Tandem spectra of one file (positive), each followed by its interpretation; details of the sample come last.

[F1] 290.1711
medium [5 to 25%]: 56.0500 [C3H6N+]	84.0446 [C4H6NO+]	113.0711 [C5H9N2O+ loss of C7H15NO4] | strong [25 to 60%]: 131.0817 [C5H11N2O2+ loss of C7H13NO3]	132.1021 [C6H14NO2+ loss of C6H10N2O3]	143.1181 [C7H15N2O+ loss of C5H9NO4] | very strong [over 60%]: 74.0604 [C3H8NO+]	86.0966 [C5H12N+]	159.0767 [C6H11N2O3+ loss of C6H13NO2]	189.1236 [C8H17N2O3+ loss of C4H7NO2]
Call: C12H24N3O5+; most likely C12H23N3O5 as [M+H]+. No structure assigned. (p = 1.00). Observed at 72 s.
Chance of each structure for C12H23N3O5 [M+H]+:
  Thr-Gly-Leu, CC(C)CC(NC(=O)CNC(=O)C(N)C(C)O)C(=O)O: 0.29
  Thr-Gly-Ile, CCC(C)C(NC(=O)CNC(=O)C(N)C(C)O)C(=O)O: 0.13
  not listed: 0.58

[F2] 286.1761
medium [5 to 25%]: 72.0812 [C4H10N+]	84.0810 [C5H10N+]	116.0709 [C5H10NO2+ loss of C8H14N2O2]	128.0904	229.1550 [C11H21N2O3+ loss of C2H3NO]	286.1767 [precursor] | strong [25 to 60%]: 86.0967 [C5H12N+]	155.0818 [C7H11N2O2+ loss of C6H13NO2] | very strong [over 60%]: 70.0656 [C4H8N+]	127.0868 [C6H11N2O+ loss of C7H13NO3]
Call: C13H24N3O4+; most likely C13H23N3O4 as [M+H]+. No structure assigned. (p = 0.97). Observed at 67 s.
Chance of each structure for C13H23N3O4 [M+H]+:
  Gly-Pro-Ile, CCC(C)C(NC(=O)C1CCCN1C(=O)CN)C(=O)O: 0.15
  Gly-Pro-Leu, CC(C)CC(NC(=O)C1CCCN1C(=O)CN)C(=O)O: 0.10
  not listed: 0.75

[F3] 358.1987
medium [5 to 25%]: 72.0811 [C4H10N+]	84.0446 [C4H6NO+]	84.0810 [C5H10N+]	143.1180 [C7H15N2O+]	229.1548 [C11H21N2O3+ loss of C5H7NO3] | strong [25 to 60%]: 181.0973 [C9H13N2O2+ loss of C7H15NO4]	209.0923 [C10H13N2O3+ loss of C6H15NO3] | very strong [over 60%]: 70.0655 [C4H8N+]	86.0966 [C5H12N+]	132.1020 [C6H14NO2+]
Call: C16H28N3O6+; most likely C16H27N3O6 as [M+H]+. No structure assigned. (p = 0.96). Observed at 93 s.
Chance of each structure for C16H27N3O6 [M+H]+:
  Pro-Glu-Ile, CCC(C)C(NC(=O)C(CCC(=O)O)NC(=O)C1CCCN1)C(=O)O: 0.12
  Glu-Ile-Pro, CCC(C)C(NC(=O)C(N)CCC(=O)O)C(=O)N1CCCC1C(=O)O: 0.03
  not listed: 0.85

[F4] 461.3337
medium [5 to 25%]: 70.0656 [C4H8N+]	132.1022 [C6H14NO2+]	185.1651 [C10H21N2O+]	232.1741 | strong [25 to 60%]: 86.0967 [C5H12N+] | very strong [over 60%]: 72.0812 [C4H10N+]	231.1708 [C11H23N2O3+]
Call: The ion is C22H45N4O6+. (p = 0.98). Observed at 57 s.

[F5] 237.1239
medium [5 to 25%]: 82.0654 [C5H8N+ loss of C7H9NO3]	84.0811 [C5H10N+ loss of C7H7NO3]	86.0966 [C5H12N+ loss of C7H5NO3]	114.0915 [C6H12NO+ loss of C6H5NO2]	121.0844	167.0900	190.1229	237.1241 [precursor] | very strong [over 60%]: 120.0810	166.0866 [C9H12NO2+ loss of C3H5NO]
Call: The ion is C12H17N2O3+. (p = 1.00). Observed at 71 s.

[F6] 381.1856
medium [5 to 25%]: 84.0810 [C5H10N+]	132.1021 [C6H14NO2+]	186.1127 [C9H16NO3+ loss of C6H13NO6]	219.1344 [C9H19N2O4+ loss of C6H10O5]	298.1476	327.1551 [C15H23N2O6+ loss of 3 H2O] | strong [25 to 60%]: 86.0966 [C5H12N+]	345.1663 [C15H25N2O7+ loss of 2 H2O] | very strong [over 60%]: 232.1183 [C10H18NO5+ loss of C5H11NO4]	297.1443 [C14H21N2O5+ loss of CH8O4]
Call: C15H29N2O9+; most likely C15H28N2O9 as [M+H]+. No structure assigned. (p = 0.92). Observed at 24 s.

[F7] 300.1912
medium [5 to 25%]: 72.0811 [C4H10N+]	84.0810 [C5H10N+]	89.0598	230.1583	300.1917 [precursor] | strong [25 to 60%]: 86.0966 [C5H12N+]	141.1023 [C7H13N2O+ loss of C7H13NO3]	169.0973 [C8H13N2O2+ loss of C6H13NO2] | very strong [over 60%]: 70.0655 [C4H8N+]	229.1549 [C11H21N2O3+ loss of C3H5NO]
Call: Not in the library, but it fragments like diprotin A (CCC(C)C(N)C(=O)N1CCCC1C(=O)NC(C(=O)O)C(C)CC) offset by -42.0470 = -C3H6. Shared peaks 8, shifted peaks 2. Ion C14H26N3O4+, neutral C14H25N3O4. The scaffold is a hypothesis. Observed at 83 s.

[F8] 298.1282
medium [5 to 25%]: 131.0580	178.0865 [C10H12NO2+ loss of C4H8O4]	216.1024 [C13H14NO2+ loss of CH6O4]	235.1162	281.1213 | strong [25 to 60%]: 120.0810	132.0810 [C9H10N+ loss of C5H10O6]	262.1076 [C14H16NO4+ loss of 2 H2O] | very strong [over 60%]: 234.1129 [C13H16NO3+ loss of CH2O2 + H2O]	280.1180 [C14H18NO5+ loss of H2O]
Call: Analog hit: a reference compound | O=CC(NC(Cc1ccccc1)C(=O)O)C(O)C(O)C(O)CO | [M+H]+ | delta -30.0106 | -CH2O. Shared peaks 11, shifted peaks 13. Ion C14H20NO6+, neutral C14H19NO6. The scaffold is a hypothesis. Observed at 33 s.

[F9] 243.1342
medium [5 to 25%]: 87.0999	129.0661 [C5H9N2O2+ loss of C6H10O2]	141.0661	180.0658	198.1322	243.1346 [precursor] | strong [25 to 60%]: 197.1287 [C10H17N2O2+ loss of CH2O2] | very strong [over 60%]: 84.0447 [C4H6NO+ loss of C7H13NO3]	86.0967 [C5H12N+ loss of C6H7NO4]	132.1021 [C6H14NO2+ loss of C5H5NO2]
Call: Level 3: related to the [M+H]+ ion of Pyroglutamylvaline, CC(C)C(NC(=O)C1CCC(=O)N1)C(=O)O, with +CH2 (+14.0157 Da). 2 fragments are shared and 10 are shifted. Ion C11H19N2O4+, neutral C11H18N2O4. Most simply one more CH2 (methylated form or homolog), position undetermined. Treat the relationship as a lead only. Observed at 47 s.

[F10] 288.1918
medium [5 to 25%]: 72.0811 [C4H10N+]	75.0556 [C2H7N2O+]	118.0863 [C5H12NO2+ loss of C8H14N2O2]	132.1020 [C6H14NO2+ loss of C7H12N2O2]	144.1217	157.0974 [C7H13N2O2+ loss of C6H13NO2]	171.1130 [C8H15N2O2+ loss of C5H11NO2] | strong [25 to 60%]: 86.0966 [C5H12N+]	129.1023 [C6H13N2O+ loss of C7H13NO3] | very strong [over 60%]: 143.1180 [C7H15N2O+ loss of C6H11NO3]
Call: C13H26N3O4+; most likely C13H25N3O4 as [M+H]+. No structure assigned. (p = 0.99). Observed at 103 s.
Chance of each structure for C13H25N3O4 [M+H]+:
  Gly-Ile-Val, CCC(C)C(NC(=O)CN)C(=O)NC(C(=O)O)C(C)C: 0.23
  Gly-Leu-Val, CC(C)CC(NC(=O)CN)C(=O)NC(C(=O)O)C(C)C: 0.07
  not listed: 0.70

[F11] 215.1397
weak [up to 5%]: 86.0967 [C5H12N+ loss of C5H7NO3] | medium [5 to 25%]: 70.0655 [C4H8N+ pyrrolinium (proline/pyrrolidine immonium)]	117.0742	215.1397 [precursor] | strong [25 to 60%]: 72.0812 [C4H10N+ valine immonium] | very strong [over 60%]: 116.0708 [C5H10NO2+ loss of C5H9NO]
Call: Neutral formula C10H18N2O3 ([M+H]+); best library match Valylproline, SMILES C1CCC(C(=O)O)N1C(=O)C(N)C(C)C. Observed at 35 s.

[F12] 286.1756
medium [5 to 25%]: 72.0811 [C4H10N+]	116.0707 [C5H10NO2+ loss of C8H14N2O2]	142.1228	143.1178	229.1549 [C11H21N2O3+ loss of C2H3NO]	286.1758 [precursor] | strong [25 to 60%]: 86.0966 [C5H12N+]	155.0816 [C7H11N2O2+ loss of C6H13NO2] | very strong [over 60%]: 70.0655 [C4H8N+]	127.0867 [C6H11N2O+ loss of C7H13NO3]
Call: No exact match. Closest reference: diprotin A, CCC(C)C(N)C(=O)N1CCCC1C(=O)NC(C(=O)O)C(C)CC ([M+H]+ 342.2387), shifted by -56.0626 (-C4H8). (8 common, 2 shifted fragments) That gives C13H23N3O4 ([M+H]+). The scaffold is a hypothesis. Observed at 94 s.

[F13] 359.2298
strong [25 to 60%]: 70.0655 [C4H8N+]	129.0659 [C5H9N2O2+]	214.1552 [C10H20N3O2+ loss of C6H11NO3]	224.1397 [C11H18N3O2+ loss of C5H13NO3]	341.2188 [C16H29N4O4+ loss of H2O] | very strong [over 60%]: 72.0811 [C4H10N+]	86.0966 [C5H12N+]	118.0863 [C5H12NO2+]	196.1446 [C10H18N3O+ loss of C6H13NO4]	197.1288 [C10H17N2O2+ loss of C6H14N2O3]
Call: C16H31N4O5+; most likely C16H30N4O5 as [M+H]+. No structure assigned. (p = 0.99). Observed at 99 s.
Chance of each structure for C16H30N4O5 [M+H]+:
  Gln-Leu-Val, CC(C)CC(NC(=O)C(N)CCC(N)=O)C(=O)NC(C(=O)O)C(C)C: 0.12
  Gln-Ile-Val, CCC(C)C(NC(=O)C(N)CCC(N)=O)C(=O)NC(C(=O)O)C(C)C: 0.08
  not listed: 0.80

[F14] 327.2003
weak [up to 5%]: 98.9841 | medium [5 to 25%]: 73.0288 [C3H5O2+]	87.0443 [C4H7O2+]	177.1124 [C8H17O4+ loss of C6H14O4]	283.1754 [C12H27O7+ loss of C2H4O] | strong [25 to 60%]: 133.0862 [C6H13O3+ loss of C8H18O5] | very strong [over 60%]: 89.0599 [C4H9O2+]
Call: Best structure, with high confidence: heptaethylene glycol, OCCOCCOCCOCCOCCOCCOCCO (C14H30O8, [M+H]+). Likely class: Organooxygen compounds. (p = 0.99). Observed at 4 s.
Chance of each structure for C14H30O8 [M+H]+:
  heptaethylene glycol, OCCOCCOCCOCCOCCOCCOCCO: 0.99
  not listed: 0.01

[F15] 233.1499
medium [5 to 25%]: 56.0501 [C3H6N+ loss of C7H15NO4]	87.0999	187.1443 [C9H19N2O2+ loss of CH2O2]	215.1395 [C10H19N2O3+ loss of H2O]	233.1499 [precursor] | strong [25 to 60%]: 86.0966 [C5H12N+ loss of C5H9NO4]	132.1021 [C6H14NO2+ loss of C4H7NO2] | very strong [over 60%]: 74.0604 [C3H8NO+ loss of C7H13NO3]
Call: The ion is C10H21N2O4+. (p = 1.00). Observed at 44 s.

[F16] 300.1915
medium [5 to 25%]: 72.0812 [C4H10N+]	84.0810 [C5H10N+]	116.0707 [C5H10NO2+ loss of C9H16N2O2]	157.1337	229.1549 [C11H21N2O3+ loss of C3H5NO]	300.1916 [precursor] | strong [25 to 60%]: 86.0966 [C5H12N+]	141.1023 [C7H13N2O+ loss of C7H13NO3]	169.0974 [C8H13N2O2+ loss of C6H13NO2] | very strong [over 60%]: 70.0655 [C4H8N+]
Call: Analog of diprotin A (CCC(C)C(N)C(=O)N1CCCC1C(=O)NC(C(=O)O)C(C)CC); mass difference -42.0470, -C3H6. (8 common, 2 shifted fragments) Formula C14H25N3O4, [M+H]+. The link is tentative. Observed at 93 s.

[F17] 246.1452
strong [25 to 60%]: 87.0555 [C3H7N2O+ loss of C7H13NO3]	116.0708 [C5H10NO2+ loss of C5H10N2O2]	200.1402 [C9H18N3O2+ loss of CH2O2]	229.1185 [C10H17N2O4+ loss of NH3] | very strong [over 60%]: 86.0966 [C5H12N+ loss of C5H8N2O4]	141.1024 [C7H13N2O+ loss of C3H7NO3]	143.1181 [C7H15N2O+ loss of C3H5NO3]	166.0865 [C9H12NO2+ loss of CH8N2O2]	187.1079 [C8H15N2O3+ loss of C2H5NO]	212.0920
Call: C10H20N3O4+; most likely C10H19N3O4 as [M+H]+. No structure assigned. (p = 0.97). Observed at 34 s.
Chance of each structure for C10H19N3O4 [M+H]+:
  Asparaginyl-Isoleucine, CCC(C)C(NC(=O)C(N)CC(N)=O)C(=O)O: 0.18
  Asn-Leu, CC(C)CC(NC(=O)C(N)CC(N)=O)C(=O)O: 0.04
  not listed: 0.78

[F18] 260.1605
medium [5 to 25%]: 84.0446 [C4H6NO+ loss of C7H16N2O3]	129.1024 [C6H13N2O+ loss of C5H9NO3]	197.1288 [C10H17N2O2+ loss of CH5NO2]	203.1395 [C9H19N2O3+ loss of C2H3NO]	242.1505 [C11H20N3O3+ loss of H2O]	243.1339 [C11H19N2O4+ loss of NH3] | strong [25 to 60%]: 129.0661 [C5H9N2O2+ loss of C6H13NO2] | very strong [over 60%]: 86.0967 [C5H12N+ loss of C6H10N2O4]	101.0712 [C4H9N2O+ loss of C7H13NO3]	132.1021 [C6H14NO2+ loss of C5H8N2O2]
Call: C11H22N3O4+; most likely C11H21N3O4 as [M+H]+. No structure assigned. (p = 1.00). Observed at 52 s.

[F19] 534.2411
medium [5 to 25%]: 70.0655 [C4H8N+]	102.0551 [C4H8NO2+]	120.0658	286.1396 [C12H20N3O5+] | strong [25 to 60%]: 171.1129 [C8H15N2O2+]	217.0826 [C8H13N2O5+]	231.0978 [C9H15N2O5+] | very strong [over 60%]: 86.0967 [C5H12N+]	143.1182 [C7H15N2O+]	245.0770 [C9H13N2O6+]
Call: C21H36N5O11+; most likely C21H35N5O11 as [M+H]+. No structure assigned. (p = 0.99). Observed at 52 s.

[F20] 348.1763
medium [5 to 25%]: 60.0449 [C2H6NO+]	74.0604 [C3H8NO+] | strong [25 to 60%]: 86.0966 [C5H12N+]	126.0551 [C6H8NO2+]	132.1021 [C6H14NO2+]	144.0657 [C6H10NO3+]	154.0501 [C7H8NO3+ loss of C7H18N2O4]	171.0766 [C7H11N2O3+ loss of C7H15NO4] | very strong [over 60%]: 189.0872 [C7H13N2O4+ loss of C7H13NO3]	217.0823 [C8H13N2O5+ loss of C6H13NO2]
Call: C14H26N3O7+; most likely C14H25N3O7 as [M+H]+. No structure assigned. (p = 0.97). Observed at 63 s.

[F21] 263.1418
weak [up to 5%]: 132.0809 [C9H10N+ loss of C2H13NO3S] | medium [5 to 25%]: 87.0998	144.0809 [C10H10N+ loss of CH13NO3S]	150.0585 [C5H12NO2S+ loss of C6H11NO]	159.0919 [C10H11N2+ loss of CH12O3S]	170.0602	245.0922	263.1402 [precursor] | strong [25 to 60%]: 70.0655 [C4H8N+ loss of C7H15NO3S] | very strong [over 60%]: 86.0966 [C5H12N+ loss of C6H11NO3S]
Call: The ion is C11H23N2O3S+. Likely class: Carboxylic acids and derivatives. (p = 1.00). Observed at 81 s.

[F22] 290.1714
medium [5 to 25%]: 74.0604 [C3H8NO+]	120.0656	144.1218	171.1130 [C8H15N2O2+ loss of C4H9NO3]	201.1235 [C9H17N2O3+ loss of C3H7NO2]	215.1393 [C10H19N2O3+ loss of C2H5NO2]	272.1604 [C12H22N3O4+ loss of H2O] | very strong [over 60%]: 86.0966 [C5H12N+]	143.1180 [C7H15N2O+ loss of C5H9NO4]	173.1287 [C8H17N2O2+ loss of C4H7NO3]
Call: C12H24N3O5+; most likely C12H23N3O5 as [M+H]+. No structure assigned. (p = 0.98). Observed at 38 s.
Chance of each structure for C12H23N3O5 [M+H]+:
  Leu-Ser-Ala, CC(C)CC(N)C(=O)NC(CO)C(=O)NC(C)C(=O)O: 0.08
  Ser-Leu-Ala, CC(C)CC(NC(=O)C(N)CO)C(=O)NC(C)C(=O)O: 0.07
  Gly-Leu-Thr, CC(C)CC(NC(=O)CN)C(=O)NC(C(=O)O)C(C)O: 0.06
  not listed: 0.79

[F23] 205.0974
weak [up to 5%]: 132.0809 [C9H10N+ loss of C2H3NO2] | medium [5 to 25%]: 118.0652 [C8H8N+ loss of C3H5NO2]	144.0809 [C10H10N+ loss of CH3NO2]	147.0636	159.0919 [C10H11N2+ loss of CH2O2]	189.0741 | very strong [over 60%]: 146.0601 [C9H8NO+ loss of C2H5NO]	188.0707 [C11H10NO2+ loss of NH3]
Call: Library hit: Tryptophan; C11H12N2O2; [M+H]+; NC(Cc1c[nH]c2ccccc12)C(=O)O. Ambiguous: O=C(O)CNCc1c[nH]c2ccccc12 fits too. Observed at 60 s.

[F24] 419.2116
medium [5 to 25%]: 72.0812 [C4H10N+]	74.0604 [C3H8NO+]	120.0657	143.1181 [C7H15N2O+]	201.1238 [C9H17N2O3+]	203.1394 [C9H19N2O3+]	217.0827 [C8H13N2O5+]	231.0979 [C9H15N2O5+ loss of C8H16N2O3] | strong [25 to 60%]: 70.0656 [C4H8N+] | very strong [over 60%]: 86.0967 [C5H12N+]
Call: C17H31N4O8+; most likely C17H30N4O8 as [M+H]+. No structure assigned. (p = 0.95). Observed at 53 s.

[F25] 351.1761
medium [5 to 25%]: 70.0656 [C4H8N+]	86.0967 [C5H12N+]	132.1021 [C6H14NO2+]	136.0758 [C8H10NO+]	189.1236 [C8H17N2O3+ loss of C6H10O5]	268.1372	315.1549 [C14H23N2O6+ loss of 2 H2O] | strong [25 to 60%]: 221.1290 [C12H17N2O2+ loss of C2H10O6]	297.1443 [C14H21N2O5+ loss of 3 H2O] | very strong [over 60%]: 267.1341 [C13H19N2O4+ loss of CH8O4]
Call: C14H27N2O8+; most likely C14H26N2O8 as [M+H]+. No structure assigned. (p = 0.87). Observed at 44 s.
Chance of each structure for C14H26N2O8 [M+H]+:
  CC(C)CC(NC(=O)CNCC(=O)C(O)C(O)C(O)CO)C(=O)O (in silico): 0.10
  CCC(C)C(NC(=O)CNCC(=O)C(O)C(O)C(O)CO)C(=O)O (in silico): 0.03
  not listed: 0.87

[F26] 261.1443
weak [up to 5%]: 147.0766 [C5H11N2O3+ loss of C6H10O2] | medium [5 to 25%]: 72.0812 [C4H10N+ loss of C7H11NO5]	84.0810 [C5H10N+ loss of C6H11NO5]	87.0999	129.1024 [C6H13N2O+ loss of C5H8O4]	130.0500 [C5H8NO3+ loss of C6H13NO2]	143.1181 [C7H15N2O+ loss of C4H6O4]	148.0606 [C5H10NO4+ loss of C6H11NO]	261.1446 [precursor] | very strong [over 60%]: 86.0966 [C5H12N+ loss of C6H9NO5]
Call: [M+H]+, C11H20N2O5, CC(C)CC(N)C(=O)NC(CCC(=O)O)C(=O)O, Leu-Glu [level 2] Stereochemistry is not determined. Observed at 26 s.

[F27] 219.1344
weak [up to 5%]: 174.1324 | medium [5 to 25%]: 87.0555 [C3H7N2O+ loss of C6H12O3]	90.0551 [C3H8NO2+ loss of C6H11NO2]	133.1056	201.1236 [C9H17N2O3+ loss of H2O]	219.1344 [precursor] | strong [25 to 60%]: 86.0966 [C5H12N+ loss of C4H7NO4]	173.1287 [C8H17N2O2+ loss of CH2O2] | very strong [over 60%]: 60.0449 [C2H6NO+ loss of C7H13NO3]	132.1021 [C6H14NO2+ loss of C3H5NO2]
Call: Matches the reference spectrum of Serylleucine. Formula C9H18N2O4, ion [M+H]+, structure CC(C)CC(NC(=O)C(N)CO)C(=O)O. Stereochemistry is not determined. Observed at 37 s.

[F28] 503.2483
medium [5 to 25%]: 200.1034 [C8H14N3O3+] | strong [25 to 60%]: 70.0656 [C4H8N+]	72.0812 [C4H10N+]	133.0610 [C4H9N2O3+]	171.1131 [C8H15N2O2+]	201.0876	229.1548 [C11H21N2O3+]	244.0931 [C9H14N3O5+] | very strong [over 60%]: 86.0967 [C5H12N+]	143.1182 [C7H15N2O+]
Call: C20H35N6O9+; most likely C20H34N6O9 as [M+H]+. No structure assigned. (p = 0.92). Observed at 50 s.

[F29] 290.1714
medium [5 to 25%]: 60.0449 [C2H6NO+]	86.0603 [C4H8NO+]	189.1236 [C8H17N2O3+ loss of C4H7NO2] | strong [25 to 60%]: 74.0604 [C3H8NO+]	143.1181 [C7H15N2O+ loss of C5H9NO4]	219.1345 [C9H19N2O4+ loss of C3H5NO] | very strong [over 60%]: 86.0966 [C5H12N+]	131.0817 [C5H11N2O2+ loss of C7H13NO3]	132.1021 [C6H14NO2+ loss of C6H10N2O3]	159.0767 [C6H11N2O3+ loss of C6H13NO2]
Call: C12H24N3O5+; most likely C12H23N3O5 as [M+H]+. No structure assigned. (p = 0.98). Observed at 59 s.
Chance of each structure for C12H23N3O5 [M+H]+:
  Thr-Gly-Leu, CC(C)CC(NC(=O)CNC(=O)C(N)C(C)O)C(=O)O: 0.29
  Thr-Gly-Ile, CCC(C)C(NC(=O)CNC(=O)C(N)C(C)O)C(=O)O: 0.13
  not listed: 0.58

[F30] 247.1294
medium [5 to 25%]: 87.0554 [C3H7N2O+ loss of C7H12O4] | strong [25 to 60%]: 88.0394 [C3H6NO2+ loss of C7H13NO3]	116.0707 [C5H10NO2+ loss of C5H9NO3]	141.1023 [C7H13N2O+ loss of C3H6O4]	187.1078 [C8H15N2O3+ loss of C2H4O2]	212.0919 [C10H14NO4+ loss of H2O + NH3] | very strong [over 60%]: 86.0966 [C5H12N+ loss of C5H7NO5]	132.1020 [C6H14NO2+ loss of C4H5NO3]	166.0864 [C9H12NO2+ loss of CH7NO3]	201.1235 [C9H17N2O3+ loss of CH2O2]
Call: [M+H]+ of aspartylleucine (C10H18N2O5); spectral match. CC(C)CC(NC(=O)C(N)CC(=O)O)C(=O)O A positional isomer or stereoisomer could give the same spectrum. Observed at 38 s.

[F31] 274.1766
weak [up to 5%]: 86.0967 [C5H12N+ loss of C7H12N2O4] | medium [5 to 25%]: 118.0865 [C5H12NO2+ loss of C7H12N2O2]	130.1061 | strong [25 to 60%]: 72.0812 [C4H10N+]	157.0976 [C7H13N2O2+ loss of C5H11NO2] | very strong [over 60%]: 129.1024 [C6H13N2O+ loss of C6H11NO3]
Call: C12H24N3O4+; most likely C12H23N3O4 as [M+H]+. No structure assigned. (p = 1.00). Observed at 54 s.
Chance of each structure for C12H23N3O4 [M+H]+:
  Gly-Val-Val, CC(C)C(NC(=O)C(NC(=O)CN)C(C)C)C(=O)O: 0.45
  Val-Gly-Val, CC(C)C(N)C(=O)NCC(=O)NC(C(=O)O)C(C)C: 0.05
  not listed: 0.50

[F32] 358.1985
medium [5 to 25%]: 72.0812 [C4H10N+]	84.0447 [C4H6NO+]	84.0810 [C5H10N+]	116.0708 [C5H10NO2+]	129.1024 [C6H13N2O+]	132.1021 [C6H14NO2+]	185.1651 [C10H21N2O+ loss of C6H7NO5] | very strong [over 60%]: 70.0656 [C4H8N+]	86.0967 [C5H12N+]	245.1135 [C10H17N2O5+ loss of C6H11NO]
Call: C16H28N3O6+; most likely C16H27N3O6 as [M+H]+. No structure assigned. (p = 0.94). Observed at 72 s.
Chance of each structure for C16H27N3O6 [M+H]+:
  Pro-Glu-Ile, CCC(C)C(NC(=O)C(CCC(=O)O)NC(=O)C1CCCN1)C(=O)O: 0.12
  Glu-Ile-Pro, CCC(C)C(NC(=O)C(N)CCC(=O)O)C(=O)N1CCCC1C(=O)O: 0.03
  not listed: 0.85

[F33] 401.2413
weak [up to 5%]: 110.0714 [C5H8N3+]	143.1180 [C7H15N2O+]	217.1185 [C9H17N2O4+ loss of C9H16N2O2] | medium [5 to 25%]: 72.0811 [C4H10N+]	86.0966 [C5H12N+]	187.1438 [C9H19N2O2+]	188.1115 | strong [25 to 60%]: 70.0655 [C4H8N+] | very strong [over 60%]: 187.1079 [C8H15N2O3+]
Call: C18H33N4O6+; most likely C18H32N4O6 as [M+H]+. No structure assigned. (p = 0.98). Observed at 91 s.

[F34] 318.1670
medium [5 to 25%]: 84.0446 [C4H6NO+]	141.0660 [C6H9N2O2+ loss of C7H15NO4]	143.1180 [C7H15N2O+ loss of C6H9NO5]	169.0610 [C7H9N2O3+ loss of C6H15NO3]	189.1236 [C8H17N2O3+ loss of C5H7NO3]	254.1501 [C12H20N3O3+ loss of CH2O2 + H2O] | strong [25 to 60%]: 132.1020 [C6H14NO2+ loss of C7H10N2O4]	187.0715 [C7H11N2O4+ loss of C6H13NO2] | very strong [over 60%]: 86.0966 [C5H12N+]	159.0767 [C6H11N2O3+ loss of C7H13NO3]
Call: C13H24N3O6+; most likely C13H23N3O6 as [M+H]+. No structure assigned. (p = 0.97). Observed at 66 s.
Chance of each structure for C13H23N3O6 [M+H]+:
  Glu-Gly-Leu, CC(C)CC(NC(=O)CNC(=O)C(N)CCC(=O)O)C(=O)O: 0.16
  Glu-Gly-Ile, CCC(C)C(NC(=O)CNC(=O)C(N)CCC(=O)O)C(=O)O: 0.08
  not listed: 0.76

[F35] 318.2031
medium [5 to 25%]: 70.0655 [C4H8N+]	86.0966 [C5H12N+]	118.0863 [C5H12NO2+]	183.1128 [C9H15N2O2+ loss of C5H13NO3] | strong [25 to 60%]: 74.0603 [C3H8NO+]	128.1071 [C7H14NO+ loss of C7H14N2O4]	219.1342 [C9H19N2O4+ loss of C5H9NO] | very strong [over 60%]: 72.0811 [C4H10N+]	173.1286 [C8H17N2O2+ loss of C6H11NO3]	201.1234 [C9H17N2O3+ loss of C5H11NO2]
Call: C14H28N3O5+; most likely C14H27N3O5 as [M+H]+. No structure assigned. (p = 1.00). Observed at 89 s.
Chance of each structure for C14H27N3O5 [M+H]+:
  Val-Thr-Val, CC(C)C(N)C(=O)NC(C(=O)NC(C(=O)O)C(C)C)C(C)O: 0.49
  not listed: 0.51

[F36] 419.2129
medium [5 to 25%]: 70.0655 [C4H8N+]	102.0552 [C4H8NO2+]	131.0817 [C5H11N2O2+]	132.1021 [C6H14NO2+]	159.0767 [C6H11N2O3+]	173.1287 [C8H17N2O2+]	201.1235 [C9H17N2O3+] | strong [25 to 60%]: 74.0604 [C3H8NO+] | very strong [over 60%]: 72.0812 [C4H10N+]	86.0966 [C5H12N+]
Call: C17H31N4O8+; most likely C17H30N4O8 as [M+H]+. No structure assigned. (p = 0.93). Observed at 74 s.

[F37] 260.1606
medium [5 to 25%]: 129.0660 [C5H9N2O2+ loss of C6H13NO2]	132.1021 [C6H14NO2+ loss of C5H8N2O2]	196.1448 [C10H18N3O+ loss of CH2O2 + H2O] | strong [25 to 60%]: 83.0606 [C4H7N2+ loss of C7H15NO4]	84.0446 [C4H6NO+ loss of C7H16N2O3]	143.1181 [C7H15N2O+ loss of C4H7NO3]	197.1287 [C10H17N2O2+ loss of CH5NO2]	243.1340 [C11H19N2O4+ loss of NH3] | very strong [over 60%]: 86.0966 [C5H12N+ loss of C6H10N2O4]	242.1503 [C11H20N3O3+ loss of H2O]
Call: C11H22N3O4+; most likely C11H21N3O4 as [M+H]+. No structure assigned. (p = 1.00). Observed at 33 s.
Chance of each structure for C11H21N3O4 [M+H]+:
  Gln-Ile, CCC(C)C(NC(=O)C(N)CCC(N)=O)C(=O)O: 0.10
  Gln-Leu, CC(C)CC(NC(=O)C(N)CCC(N)=O)C(=O)O: 0.06
  not listed: 0.84

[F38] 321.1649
medium [5 to 25%]: 72.0811 [C4H10N+]	124.0758 [C7H10NO+ loss of C6H15NO6]	158.0815 [C7H12NO3+ loss of C6H13NO4]	268.1371 | strong [25 to 60%]: 70.0655 [C4H8N+]	86.0966 [C5H12N+]	122.0602 [C7H8NO+ loss of C6H17NO6]	187.1443 [C9H19N2O2+ loss of C4H6O5]	221.1291 [C12H17N2O2+ loss of CH8O5] | very strong [over 60%]: 267.1340 [C13H19N2O4+ loss of 3 H2O]
Call: C13H25N2O7+; most likely C13H24N2O7 as [M+H]+. No structure assigned. (p = 0.95). Observed at 26 s.

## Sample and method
Organism or sample type: Mus musculus
MS platform: Q Exactive
Study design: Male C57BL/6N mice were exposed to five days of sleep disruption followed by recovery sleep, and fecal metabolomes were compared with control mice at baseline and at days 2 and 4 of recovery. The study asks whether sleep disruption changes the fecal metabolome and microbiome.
Material: feces
Method: C18 UHPLC, Q Exactive, positive mode
Strain: C57BL/6N
Project: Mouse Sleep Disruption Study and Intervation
